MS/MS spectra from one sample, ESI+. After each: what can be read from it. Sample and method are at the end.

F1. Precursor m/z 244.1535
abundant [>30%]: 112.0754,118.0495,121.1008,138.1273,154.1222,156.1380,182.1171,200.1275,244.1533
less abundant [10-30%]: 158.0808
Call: The ion is C12H22NO4+. Retention time: 129 s.
Annotated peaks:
- 244.1533 C12H22NO4+ (precursor)
- 200.1275 C10H18NO3+ loss of C2H4O
- 182.1171 C10H16NO2+ loss of C2H6O2
- 158.0808 C7H12NO3+ loss of C5H10O
- 156.1380 C9H18NO+ loss of C3H4O3
- 154.1222 C9H16NO+ loss of C3H6O3
- 138.1273 C9H16N+
- 121.1008 C9H13+
- 118.0495 C4H8NO3+
- 112.0754 C6H10NO+

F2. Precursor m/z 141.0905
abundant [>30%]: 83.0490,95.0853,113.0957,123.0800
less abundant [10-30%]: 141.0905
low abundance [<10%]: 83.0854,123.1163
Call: The ion is C8H13O2+. Retention time: 130 s.
Annotated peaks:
- 141.0905 C8H13O2+ (precursor)
- 123.0800 C8H11O+ loss of H2O
- 113.0957 C7H13O+ loss of CO
- 95.0853 C7H11+ loss of CH2O2
- 83.0854 C6H11+ loss of C2H2O2
- 83.0490 C5H7O+ loss of C3H6O

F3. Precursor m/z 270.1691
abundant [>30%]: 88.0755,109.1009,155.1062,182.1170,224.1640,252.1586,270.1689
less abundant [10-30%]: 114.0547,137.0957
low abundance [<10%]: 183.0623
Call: Ion C14H24NO4+, likely [M+H]+ of C14H23NO4; structure open. Retention time: 131 s.
Chance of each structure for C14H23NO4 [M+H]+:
- CC1(C(=O)O)CCC(C(=O)N2CCOCC2)C1(C)C: 0.42
- CC(=O)CCNC(=O)C1CCC(C)(C(=O)O)C1(C)C (in silico): 0.06
- other: 0.52
Annotated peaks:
- 270.1689 C14H24NO4+ (precursor)
- 252.1586 C14H22NO3+ loss of H2O
- 224.1640 C13H22NO2+ loss of CH2O2
- 182.1170 C10H16NO2+ loss of C4H8O2
- 155.1062 C9H15O2+
- 137.0957 C9H13O+
- 114.0547 C5H8NO2+
- 109.1009 C8H13+
- 88.0755 C4H10NO+

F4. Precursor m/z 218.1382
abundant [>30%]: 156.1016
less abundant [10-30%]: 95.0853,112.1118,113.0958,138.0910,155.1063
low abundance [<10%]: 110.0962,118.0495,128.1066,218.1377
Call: The ion is C10H20NO4+. Retention time: 131 s.
Annotated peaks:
- 218.1377 C10H20NO4+ (precursor)
- 156.1016 C8H14NO2+ loss of C2H6O2
- 155.1063 C9H15O2+ loss of CH5NO2
- 138.0910 C8H12NO+ loss of C2H8O3
- 128.1066 C7H14NO+ loss of C3H6O3
- 118.0495 C4H8NO3+
- 113.0958 C7H13O+
- 112.1118 C7H14N+
- 110.0962 C7H12N+
- 95.0853 C7H11+

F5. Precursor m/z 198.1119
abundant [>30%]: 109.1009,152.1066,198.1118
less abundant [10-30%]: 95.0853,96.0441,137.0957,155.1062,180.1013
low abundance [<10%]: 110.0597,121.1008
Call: The ion is C10H16NO3+. Retention time: 132 s.
Annotated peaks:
- 198.1118 C10H16NO3+ (precursor)
- 180.1013 C10H14NO2+ loss of H2O
- 155.1062 C9H15O2+ loss of HNCO
- 152.1066 C9H14NO+ loss of CH2O2
- 137.0957 C9H13O+ loss of CH3NO2
- 121.1008 C9H13+ loss of CH3NO3
- 110.0597 C6H8NO+ loss of C4H8O2
- 109.1009 C8H13+ loss of C2H3NO3
- 96.0441 C5H6NO+
- 95.0853 C7H11+

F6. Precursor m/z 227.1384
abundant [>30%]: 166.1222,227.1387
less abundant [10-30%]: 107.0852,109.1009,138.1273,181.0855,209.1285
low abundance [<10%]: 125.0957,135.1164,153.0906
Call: Ion C11H19N2O3+, likely [M+H]+ of C11H18N2O3; structure open. Retention time: 133 s.
Chance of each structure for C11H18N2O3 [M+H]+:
- Amobarbital, CCC1(CCC(C)C)C(=O)N=C(O)NC1=O: 0.39
- CCCCCC1NC(=O)NC(C)=C1C(=O)O: 0.13
- other: 0.48
Annotated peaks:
- 227.1387 C11H19N2O3+ (precursor)
- 209.1285 C11H17N2O2+ loss of H2O
- 181.0855 C10H13O3+ loss of CH6N2
- 166.1222 C10H16NO+ loss of CH3NO2
- 153.0906 C9H13O2+ loss of C2H6N2O
- 138.1273 C9H16N+ loss of C2H3NO3
- 135.1164 C10H15+ loss of CH4N2O3
- 125.0957 C8H13O+
- 109.1009 C8H13+
- 107.0852 C8H11+

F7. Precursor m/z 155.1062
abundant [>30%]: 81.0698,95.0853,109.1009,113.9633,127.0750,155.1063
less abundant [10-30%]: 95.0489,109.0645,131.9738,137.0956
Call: The ion is C9H15O2+. Co-elutes with F3, which gives this ion as a fragment: possibly formed in the source. Retention time: 134 s.
Annotated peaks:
- 155.1063 C9H15O2+ (precursor)
- 137.0956 C9H13O+ loss of H2O
- 127.0750 C7H11O2+ loss of C2H4
- 109.1009 C8H13+ loss of CH2O2
- 109.0645 C7H9O+ loss of C2H6O
- 95.0853 C7H11+ loss of C2H4O2
- 95.0489 C6H7O+ loss of C3H8O
- 81.0698 C6H9+ loss of C3H6O2

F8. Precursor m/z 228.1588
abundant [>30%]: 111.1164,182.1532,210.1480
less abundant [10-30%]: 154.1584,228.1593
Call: Ion C12H22NO3+, likely [M+H]+ of C12H21NO3; structure open. Retention time: 134 s.
Chance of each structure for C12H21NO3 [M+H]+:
- CCNC(=O)C1CCC(C)(C(=O)O)C1(C)C: 0.20
- CN(C)C(=O)C1CCC(C)(C(=O)O)C1(C)C: 0.18
- other: 0.62
Annotated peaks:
- 228.1593 C12H22NO3+ (precursor)
- 210.1480 C12H20NO2+ loss of H2O
- 182.1532 C11H20NO+ loss of CH2O2
- 154.1584 C10H20N+ loss of C2H2O3
- 111.1164 C8H15+

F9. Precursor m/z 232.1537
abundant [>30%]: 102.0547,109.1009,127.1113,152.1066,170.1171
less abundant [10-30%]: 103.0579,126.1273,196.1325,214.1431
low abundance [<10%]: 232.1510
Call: The ion is C11H22NO4+. Retention time: 135 s.
Annotated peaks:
- 232.1510 C11H22NO4+ (precursor)
- 214.1431 C11H20NO3+ loss of H2O
- 196.1325 C11H18NO2+ loss of 2 H2O
- 170.1171 C9H16NO2+ loss of C2H6O2
- 152.1066 C9H14NO+ loss of C2H8O3
- 127.1113 C8H15O+
- 126.1273 C8H16N+
- 109.1009 C8H13+
- 102.0547 C4H8NO2+

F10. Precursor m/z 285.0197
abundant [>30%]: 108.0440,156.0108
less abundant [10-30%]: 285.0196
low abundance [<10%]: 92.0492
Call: [M+H]+ of Sulfachloropyridazine (C10H9ClN4O2S); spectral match. Nc1ccc(S(=O)(=O)Nc2ccc(Cl)nn2)cc1 No standard was run, so an isomer is possible. Retention time: 135 s.
Annotated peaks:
- 285.0196 C10H10ClN4O2S+ (precursor)
- 156.0108 C6H6NO2S+ (piece *S(=O)(=O)c1ccc(N)cc1)
- 108.0440 C6H6NO+
- 92.0492 C6H6N+ (piece *c1ccc(N)cc1)

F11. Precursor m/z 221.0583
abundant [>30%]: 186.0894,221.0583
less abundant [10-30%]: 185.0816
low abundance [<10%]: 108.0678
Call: Ion C10H10ClN4+, likely [M+H]+ of C10H9ClN4; structure open. Retention time: 135 s.
Chance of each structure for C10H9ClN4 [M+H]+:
- 4-N-(6-chloropyridazin-3-yl)benzene-1,4-diamine, Nc1ccc(Nc2ccc(Cl)nn2)cc1: 0.23
- 4-N-(5-chloropyrimidin-2-yl)benzene-1,4-diamine, Nc1ccc(Nc2ncc(Cl)cn2)cc1: 0.04
- Nc1ccc(Nc2nccc(Cl)n2)cc1 (in silico): 0.03
- other: 0.70
Annotated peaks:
- 221.0583 C10H10ClN4+ (precursor)
- 186.0894 C10H10N4+•
- 185.0816 C10H9N4+ loss of HCl

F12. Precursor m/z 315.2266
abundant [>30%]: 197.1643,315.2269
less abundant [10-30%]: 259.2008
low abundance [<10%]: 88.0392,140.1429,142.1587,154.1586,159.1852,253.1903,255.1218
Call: The ion is C16H31N2O4+. Retention time: 136 s.
Annotated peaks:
- 315.2269 C16H31N2O4+ (precursor)
- 259.2008 C13H27N2O3+ loss of C3H4O
- 253.1903 C14H25N2O2+ loss of C2H6O2
- 197.1643 C11H21N2O+
- 159.1852 C9H23N2+
- 154.1586 C10H20N+
- 142.1587 C9H20N+
- 140.1429 C9H18N+
- 88.0392 C3H6NO2+

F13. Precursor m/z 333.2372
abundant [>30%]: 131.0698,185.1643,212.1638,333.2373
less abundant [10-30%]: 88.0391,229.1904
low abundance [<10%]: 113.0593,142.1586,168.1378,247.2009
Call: Ion C16H33N2O5+, likely [M+H]+ of C16H32N2O5; structure open. Retention time: 137 s.
Annotated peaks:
- 333.2373 C16H33N2O5+ (precursor)
- 247.2009 C12H27N2O3+ loss of C4H6O2
- 229.1904 C12H25N2O2+
- 212.1638 C12H22NO2+
- 185.1643 C10H21N2O+
- 168.1378 C10H18NO+
- 142.1586 C9H20N+
- 131.0698 C6H11O3+
- 113.0593 C6H9O2+
- 88.0391 C3H6NO2+

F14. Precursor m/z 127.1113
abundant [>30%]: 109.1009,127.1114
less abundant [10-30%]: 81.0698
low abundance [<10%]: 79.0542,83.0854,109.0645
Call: The ion is C8H15O+. May be an in-source fragment of F9. Retention time: 138 s.
Annotated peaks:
- 127.1114 C8H15O+ (precursor)
- 109.1009 C8H13+ loss of H2O
- 83.0854 C6H11+ loss of C2H4O
- 81.0698 C6H9+ loss of C2H6O
- 79.0542 C6H7+ loss of C2H8O

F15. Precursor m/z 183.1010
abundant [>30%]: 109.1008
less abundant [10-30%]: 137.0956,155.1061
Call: The ion is C10H15O3+. Retention time: 140 s.
Annotated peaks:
- 155.1061 C9H15O2+ loss of CO
- 137.0956 C9H13O+ loss of CH2O2
- 109.1008 C8H13+ loss of C2H2O3

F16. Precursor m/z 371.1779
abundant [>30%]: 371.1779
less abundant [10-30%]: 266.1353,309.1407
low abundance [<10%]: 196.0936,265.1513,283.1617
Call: Unassigned. Retention time: 141 s.

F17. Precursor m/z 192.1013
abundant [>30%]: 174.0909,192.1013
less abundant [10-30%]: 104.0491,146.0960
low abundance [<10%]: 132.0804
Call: The ion is C11H14NO2+. Retention time: 141 s.
Annotated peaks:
- 192.1013 C11H14NO2+ (precursor)
- 174.0909 C11H12NO+ loss of H2O
- 146.0960 C10H12N+ loss of CH2O2
- 132.0804 C9H10N+ loss of C2H4O2
- 104.0491 C7H6N+ loss of C4H8O2

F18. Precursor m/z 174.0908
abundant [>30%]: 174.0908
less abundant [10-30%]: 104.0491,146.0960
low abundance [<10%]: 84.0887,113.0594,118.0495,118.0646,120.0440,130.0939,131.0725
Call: The ion is C11H12NO+. Retention time: 142 s.
Annotated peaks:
- 174.0908 C11H12NO+ (precursor)
- 146.0960 C10H12N+ loss of CO
- 120.0440 C7H6NO+ loss of C4H6
- 118.0646 C8H8N+ loss of C3H4O
- 104.0491 C7H6N+ loss of C4H6O

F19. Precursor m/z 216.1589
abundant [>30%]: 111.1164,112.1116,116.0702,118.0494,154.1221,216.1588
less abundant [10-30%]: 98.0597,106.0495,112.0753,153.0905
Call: Ion C11H22NO3+, likely [M+H]+ of C11H21NO3; structure open. Retention time: 142 s.
Annotated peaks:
- 216.1588 C11H22NO3+ (precursor)
- 154.1221 C9H16NO+ loss of C2H6O2
- 153.0905 C9H13O2+ loss of C2H9NO
- 118.0494 C4H8NO3+ loss of C7H14
- 116.0702 C5H10NO2+
- 112.1116 C7H14N+
- 112.0753 C6H10NO+
- 111.1164 C8H15+
- 106.0495 C3H8NO3+
- 98.0597 C5H8NO+

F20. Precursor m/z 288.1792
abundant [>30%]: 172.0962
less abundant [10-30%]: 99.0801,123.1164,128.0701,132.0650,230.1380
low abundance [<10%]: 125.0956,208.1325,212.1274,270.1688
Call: Ion C14H26NO5+, likely [M+H]+ of C14H25NO5; structure open. Retention time: 142 s.
Annotated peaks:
- 270.1688 C14H24NO4+ loss of H2O
- 230.1380 C11H20NO4+ loss of C3H6O
- 212.1274 C11H18NO3+ loss of C3H8O2
- 208.1325 C12H18NO2+ loss of C2H8O3
- 172.0962 C8H14NO3+
- 132.0650 C5H10NO3+
- 128.0701 C6H10NO2+
- 125.0956 C8H13O+
- 123.1164 C9H15+
- 99.0801 C6H11O+

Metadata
Organism or sample type: Homo sapiens
MS platform: Q Exactive
Study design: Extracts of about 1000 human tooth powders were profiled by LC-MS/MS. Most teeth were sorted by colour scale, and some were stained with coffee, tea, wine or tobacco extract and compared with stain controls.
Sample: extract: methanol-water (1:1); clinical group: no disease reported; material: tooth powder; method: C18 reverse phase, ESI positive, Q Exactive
Data set: phase2 1000 teeth
Accession: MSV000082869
